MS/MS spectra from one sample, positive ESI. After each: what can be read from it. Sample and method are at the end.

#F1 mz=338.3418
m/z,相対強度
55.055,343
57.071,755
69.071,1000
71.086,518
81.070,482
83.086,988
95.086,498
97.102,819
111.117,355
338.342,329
The ion is C22H44NO+. Class: Fatty Acyls. May be an in-source fragment. (p = 1.00). Eluted at 858 s.
Peak assignments: 55.055 C4H7+; 57.071 C4H9+; 69.071 C5H9+; 71.086 C5H11+; 81.070 C6H9+; 83.086 C6H11+; 95.086 C7H11+; 97.102 C7H13+; 111.117 C8H15+; 338.342 C22H44NO+ precursor

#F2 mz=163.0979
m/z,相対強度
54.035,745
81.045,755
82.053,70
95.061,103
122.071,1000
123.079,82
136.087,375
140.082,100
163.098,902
The ion is C8H11N4+. (p = 1.00). Eluted at 688 s.
Peak assignments: 54.035 C3H4N+; 81.045 C4H5N2+; 95.061 C5H7N2+; 122.071 C6H8N3+; 136.087 C7H10N3+; 163.098 C8H11N4+ precursor

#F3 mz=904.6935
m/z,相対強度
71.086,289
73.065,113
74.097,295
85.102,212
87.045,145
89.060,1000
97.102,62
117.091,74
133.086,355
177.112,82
The ion is C46H98NO15+. Class: Organooxygen compounds. (p = 0.97). Eluted at 709 s.
Peak assignments: 71.086 C5H11+; 73.065 C4H9O+; 85.102 C6H13+; 87.045 C4H7O2+; 89.060 C4H9O2+; 97.102 C7H13+; 117.091 C6H13O2+; 133.086 C6H13O3+; 177.112 C8H17O4+

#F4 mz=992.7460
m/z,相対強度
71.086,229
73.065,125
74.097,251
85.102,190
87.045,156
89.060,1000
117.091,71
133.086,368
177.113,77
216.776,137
The ion is C50H106NO17+. (p = 0.93). Eluted at 707 s.
Peak assignments: 71.086 C5H11+; 73.065 C4H9O+; 85.102 C6H13+; 87.045 C4H7O2+; 89.060 C4H9O2+; 117.091 C6H13O2+; 133.086 C6H13O3+; 177.113 C8H17O4+

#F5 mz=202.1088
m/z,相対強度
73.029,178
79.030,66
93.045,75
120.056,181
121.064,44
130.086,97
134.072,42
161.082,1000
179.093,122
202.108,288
The ion is C10H12N5+. (p = 0.99). Eluted at 719 s.
Peak assignments: 79.030 C4H3N2+; 93.045 C5H5N2+; 120.056 C6H6N3+; 134.072 C7H8N3+; 161.082 C8H9N4+; 202.108 C10H12N5+ precursor

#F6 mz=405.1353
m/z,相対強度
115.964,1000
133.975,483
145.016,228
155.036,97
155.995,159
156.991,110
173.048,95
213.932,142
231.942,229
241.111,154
No annotation. Eluted at 767 s.

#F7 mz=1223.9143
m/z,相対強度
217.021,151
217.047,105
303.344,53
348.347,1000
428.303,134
No confident match or formula. Eluted at 820 s.

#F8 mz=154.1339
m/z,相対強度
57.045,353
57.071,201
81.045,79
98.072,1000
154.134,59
C8H16N3+; most likely C8H15N3 as [M+H]+. No structure assigned. (p = 0.95). Eluted at 720 s.
Peak assignments: 57.045 C2H5N2+; 57.071 C4H9+; 81.045 C4H5N2+; 98.072 C4H8N3+; 154.134 C8H16N3+ precursor

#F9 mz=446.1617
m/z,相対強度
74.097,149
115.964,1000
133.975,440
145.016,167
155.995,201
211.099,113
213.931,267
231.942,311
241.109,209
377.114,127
Unknown. Eluted at 771 s.

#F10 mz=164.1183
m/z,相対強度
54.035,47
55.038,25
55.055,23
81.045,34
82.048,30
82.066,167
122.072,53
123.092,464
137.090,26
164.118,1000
The ion is C9H14N3+. (p = 1.00). Eluted at 748 s.
Peak assignments: 54.035 C3H4N+; 55.055 C4H7+; 81.045 C4H5N2+; 82.066 C5H8N+; 122.072 C6H8N3+; 123.092 C7H11N2+; 164.118 C9H14N3+ precursor

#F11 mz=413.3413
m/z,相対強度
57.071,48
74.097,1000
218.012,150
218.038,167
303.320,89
Unknown. Eluted at 847 s.

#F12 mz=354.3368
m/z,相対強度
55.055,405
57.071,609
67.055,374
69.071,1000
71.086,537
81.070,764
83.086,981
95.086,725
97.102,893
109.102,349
The ion is C22H44NO2+. Class: Fatty Acyls. (p = 1.00). Eluted at 856 s.
Peak assignments: 55.055 C4H7+; 57.071 C4H9+; 67.055 C5H7+; 69.071 C5H9+; 71.086 C5H11+; 81.070 C6H9+; 83.086 C6H11+; 95.086 C7H11+; 97.102 C7H13+; 109.102 C8H13+

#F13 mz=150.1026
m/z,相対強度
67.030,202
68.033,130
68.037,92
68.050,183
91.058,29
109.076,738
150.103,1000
The ion is C8H12N3+. (p = 0.97). Eluted at 923 s.
Peak assignments: 67.030 C3H3N2+; 68.050 C4H6N+; 109.076 C6H9N2+; 150.103 C8H12N3+ precursor

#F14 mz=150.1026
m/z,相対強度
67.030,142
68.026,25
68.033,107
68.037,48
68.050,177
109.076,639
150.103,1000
The ion is C8H12N3+. (p = 0.98). Eluted at 877 s.
Peak assignments: 67.030 C3H3N2+; 68.050 C4H6N+; 109.076 C6H9N2+; 150.103 C8H12N3+ precursor

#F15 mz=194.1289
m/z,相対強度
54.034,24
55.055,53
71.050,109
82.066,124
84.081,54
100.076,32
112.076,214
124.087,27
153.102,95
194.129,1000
The ion is C10H16N3O+. (p = 0.99). Eluted at 881 s.
Peak assignments: 54.034 C3H4N+; 55.055 C4H7+; 71.050 C4H7O+; 82.066 C5H8N+; 84.081 C5H10N+; 100.076 C5H10NO+; 112.076 C6H10NO+; 124.087 C6H10N3+; 153.102 C8H13N2O+; 194.129 C10H16N3O+ precursor

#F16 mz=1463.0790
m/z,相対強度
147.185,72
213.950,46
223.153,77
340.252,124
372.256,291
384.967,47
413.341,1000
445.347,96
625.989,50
Not annotated. Eluted at 814 s.

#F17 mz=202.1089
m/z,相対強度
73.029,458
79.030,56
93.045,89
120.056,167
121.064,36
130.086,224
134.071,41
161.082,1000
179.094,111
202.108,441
The ion is C10H12N5+. This ion alone may not settle the call. (p = 0.97). Eluted at 811 s.
Peak assignments: 79.030 C4H3N2+; 93.045 C5H5N2+; 120.056 C6H6N3+; 134.071 C7H8N3+; 161.082 C8H9N4+; 202.108 C10H12N5+ precursor

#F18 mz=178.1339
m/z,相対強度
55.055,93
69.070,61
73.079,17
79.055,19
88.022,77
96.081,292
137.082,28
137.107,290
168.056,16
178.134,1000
The ion is C10H16N3+. (p = 0.99). Eluted at 890 s.
Peak assignments: 55.055 C4H7+; 69.070 C5H9+; 79.055 C6H7+; 96.081 C6H10N+; 137.107 C8H13N2+; 178.134 C10H16N3+ precursor

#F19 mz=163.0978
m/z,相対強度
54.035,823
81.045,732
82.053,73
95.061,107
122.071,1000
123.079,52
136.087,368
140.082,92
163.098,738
The ion is C8H11N4+. (p = 1.00). Eluted at 727 s.
Peak assignments: 54.035 C3H4N+; 81.045 C4H5N2+; 95.061 C5H7N2+; 122.071 C6H8N3+; 136.087 C7H10N3+; 163.098 C8H11N4+ precursor

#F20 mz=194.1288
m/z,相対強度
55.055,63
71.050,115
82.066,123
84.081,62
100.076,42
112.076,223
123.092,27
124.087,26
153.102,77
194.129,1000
The ion is C10H16N3O+. (p = 0.99). Eluted at 926 s.
Peak assignments: 55.055 C4H7+; 71.050 C4H7O+; 82.066 C5H8N+; 84.081 C5H10N+; 100.076 C5H10NO+; 112.076 C6H10NO+; 123.092 C7H11N2+; 124.087 C6H10N3+; 153.102 C8H13N2O+; 194.129 C10H16N3O+ precursor

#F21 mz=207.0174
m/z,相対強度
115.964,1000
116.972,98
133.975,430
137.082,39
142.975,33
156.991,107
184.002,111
No confident match or formula. Eluted at 794 s.

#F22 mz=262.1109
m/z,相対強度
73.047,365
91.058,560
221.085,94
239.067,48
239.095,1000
Not annotated. Eluted at 896 s.

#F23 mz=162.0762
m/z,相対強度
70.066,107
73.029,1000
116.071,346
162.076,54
The ion is C6H12NO4+. (p = 0.99). Eluted at 837 s.
Peak assignments: 70.066 C4H8N+; 73.029 C3H5O2+; 116.071 C5H10NO2+; 162.076 C6H12NO4+ precursor

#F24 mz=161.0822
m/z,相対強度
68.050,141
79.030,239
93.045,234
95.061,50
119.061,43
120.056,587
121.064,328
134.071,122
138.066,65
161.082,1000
The ion is C8H9N4+. (p = 1.00). Eluted at 748 s.
Peak assignments: 68.050 C4H6N+; 79.030 C4H3N2+; 93.045 C5H5N2+; 95.061 C5H7N2+; 119.061 C7H7N2+; 120.056 C6H6N3+; 121.064 C6H7N3+•; 134.071 C7H8N3+; 161.082 C8H9N4+ precursor

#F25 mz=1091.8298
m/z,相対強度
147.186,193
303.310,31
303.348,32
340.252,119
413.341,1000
Not annotated. Eluted at 747 s.

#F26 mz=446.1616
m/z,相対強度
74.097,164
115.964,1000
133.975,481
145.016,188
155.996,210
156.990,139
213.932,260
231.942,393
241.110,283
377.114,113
Not annotated. Eluted at 755 s.

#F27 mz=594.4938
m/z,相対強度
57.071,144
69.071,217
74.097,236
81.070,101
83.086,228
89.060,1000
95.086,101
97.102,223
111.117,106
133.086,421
The ion is C32H68NO8+. Class: Organooxygen compounds. (p = 0.91). Eluted at 683 s.
Peak assignments: 57.071 C4H9+; 69.071 C5H9+; 81.070 C6H9+; 83.086 C6H11+; 95.086 C7H11+; 97.102 C7H13+; 111.117 C8H15+

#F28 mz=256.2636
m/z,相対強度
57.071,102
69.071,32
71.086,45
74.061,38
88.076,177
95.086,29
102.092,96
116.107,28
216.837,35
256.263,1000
Palmitamide, C16H33NO, [M+H]+, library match (level 2). SMILES CCCCCCCCCCCCCCCC(N)=O Chain, branch and double-bond positions are not determined. Class: Lipids and lipid-like molecules / Fatty Acyls. Eluted at 855 s.
Peak assignments: 57.071 C4H9+; 69.071 C5H9+; 71.086 C5H11+; 74.061 C3H8NO+; 88.076 C4H10NO+; 95.086 C7H11+; 102.092 C5H12NO+; 116.107 C6H14NO+; 256.263 C16H34NO+ precursor

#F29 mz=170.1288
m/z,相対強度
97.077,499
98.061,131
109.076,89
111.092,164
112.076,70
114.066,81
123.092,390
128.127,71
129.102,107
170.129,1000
The ion is C8H16N3O+. (p = 0.94). Eluted at 920 s.
Peak assignments: 97.077 C5H9N2+; 98.061 C5H8NO+; 109.076 C6H9N2+; 111.092 C6H11N2+; 112.076 C6H10NO+; 114.066 C4H8N3O+; 123.092 C7H11N2+; 129.102 C6H13N2O+; 170.129 C8H16N3O+ precursor

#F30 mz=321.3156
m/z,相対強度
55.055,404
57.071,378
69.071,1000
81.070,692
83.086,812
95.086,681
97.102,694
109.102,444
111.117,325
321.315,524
The ion is C22H41O+. Class: Fatty Acyls. May be an in-source fragment. (p = 1.00). Eluted at 854 s.
Peak assignments: 55.055 C4H7+; 57.071 C4H9+; 69.071 C5H9+; 81.070 C6H9+; 83.086 C6H11+; 95.086 C7H11+; 97.102 C7H13+; 109.102 C8H13+; 111.117 C8H15+; 321.315 C22H41O+ precursor

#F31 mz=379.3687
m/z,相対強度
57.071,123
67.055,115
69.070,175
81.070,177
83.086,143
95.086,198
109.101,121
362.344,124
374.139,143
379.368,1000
The ion is C24H47N2O+. (p = 0.98). Eluted at 860 s.
Peak assignments: 57.071 C4H9+; 67.055 C5H7+; 69.070 C5H9+; 81.070 C6H9+; 83.086 C6H11+; 95.086 C7H11+; 109.101 C8H13+; 379.368 C24H47N2O+ precursor

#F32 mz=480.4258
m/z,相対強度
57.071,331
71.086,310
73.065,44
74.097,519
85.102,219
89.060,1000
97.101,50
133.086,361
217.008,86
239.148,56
The ion is C26H58NO6+. Class: Organooxygen compounds. (p = 0.98). Eluted at 683 s.
Peak assignments: 57.071 C4H9+; 71.086 C5H11+; 73.065 C4H9O+; 85.102 C6H13+; 97.101 C7H13+

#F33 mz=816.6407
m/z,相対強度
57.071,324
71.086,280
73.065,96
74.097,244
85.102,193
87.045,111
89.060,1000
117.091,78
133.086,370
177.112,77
The ion is C42H90NO13+. Class: Organooxygen compounds. (p = 0.98). Eluted at 711 s.
Peak assignments: 57.071 C4H9+; 71.086 C5H11+; 73.065 C4H9O+; 85.102 C6H13+; 87.045 C4H7O2+; 89.060 C4H9O2+; 117.091 C6H13O2+; 133.086 C6H13O3+; 177.112 C8H17O4+

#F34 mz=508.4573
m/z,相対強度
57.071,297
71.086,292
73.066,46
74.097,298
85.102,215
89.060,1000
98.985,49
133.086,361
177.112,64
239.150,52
The ion is C28H62NO6+. Class: Organooxygen compounds. (p = 0.98). Eluted at 717 s.
Peak assignments: 57.071 C4H9+; 71.086 C5H11+; 73.066 C4H9O+; 85.102 C6H13+; 239.150 C10H23O6+

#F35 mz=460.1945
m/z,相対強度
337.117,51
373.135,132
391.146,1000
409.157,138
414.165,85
Unassigned. Eluted at 841 s.

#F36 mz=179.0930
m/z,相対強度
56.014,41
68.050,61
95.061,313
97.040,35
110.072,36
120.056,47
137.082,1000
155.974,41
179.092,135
The ion is C8H11N4O+. (p = 1.00). Eluted at 843 s.
Peak assignments: 56.014 C2H2NO+; 68.050 C4H6N+; 95.061 C5H7N2+; 120.056 C6H6N3+; 137.082 C6H9N4+; 179.092 C8H11N4O+ precursor

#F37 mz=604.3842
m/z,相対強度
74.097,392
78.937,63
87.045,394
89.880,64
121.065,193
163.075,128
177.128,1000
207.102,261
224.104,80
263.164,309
The ion is C34H54NO8+. Class: Benzene and substituted derivatives. (p = 0.98). Eluted at 778 s.
Peak assignments: 87.045 C4H7O2+; 121.065 C8H9O+; 163.075 C10H11O2+; 177.128 C12H17O+; 207.102 C12H15O3+

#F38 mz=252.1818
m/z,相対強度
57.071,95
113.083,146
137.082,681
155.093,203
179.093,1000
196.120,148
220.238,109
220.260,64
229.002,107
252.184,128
C12H22N5O+; most likely C12H21N5O as [M+H]+. No structure assigned. (p = 0.94). Eluted at 873 s.
Peak assignments: 57.071 C4H9+; 113.083 C4H9N4+; 137.082 C6H9N4+; 155.093 C6H11N4O+; 179.093 C8H11N4O+; 196.120 C8H14N5O+; 252.184 C12H22N5O+ precursor

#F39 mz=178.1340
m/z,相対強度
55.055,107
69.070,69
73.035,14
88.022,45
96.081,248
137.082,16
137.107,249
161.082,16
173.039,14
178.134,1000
The ion is C10H16N3+. (p = 0.99). Eluted at 930 s.
Peak assignments: 55.055 C4H7+; 69.070 C5H9+; 96.081 C6H10N+; 137.107 C8H13N2+; 178.134 C10H16N3+ precursor

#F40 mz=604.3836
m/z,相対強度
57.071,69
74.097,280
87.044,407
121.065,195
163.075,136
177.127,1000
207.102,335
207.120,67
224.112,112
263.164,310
The ion is C34H54NO8+. Class: Benzene and substituted derivatives. (p = 0.98). Eluted at 808 s.
Peak assignments: 57.071 C4H9+; 87.044 C4H7O2+; 121.065 C8H9O+; 163.075 C10H11O2+; 177.127 C12H17O+; 207.102 C12H15O3+

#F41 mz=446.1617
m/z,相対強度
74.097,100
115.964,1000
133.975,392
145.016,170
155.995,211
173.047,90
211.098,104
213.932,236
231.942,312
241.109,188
Unassigned. Eluted at 760 s.

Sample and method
Instrument: Q Exactive HF
Preparation in this study: Culture supernatant extracted by solid phase extraction (PPL); untargeted LC-MS/MS on Q Exactive HF.
Extract: solid phase extraction (PPL)
Run type: medium control
Dataset: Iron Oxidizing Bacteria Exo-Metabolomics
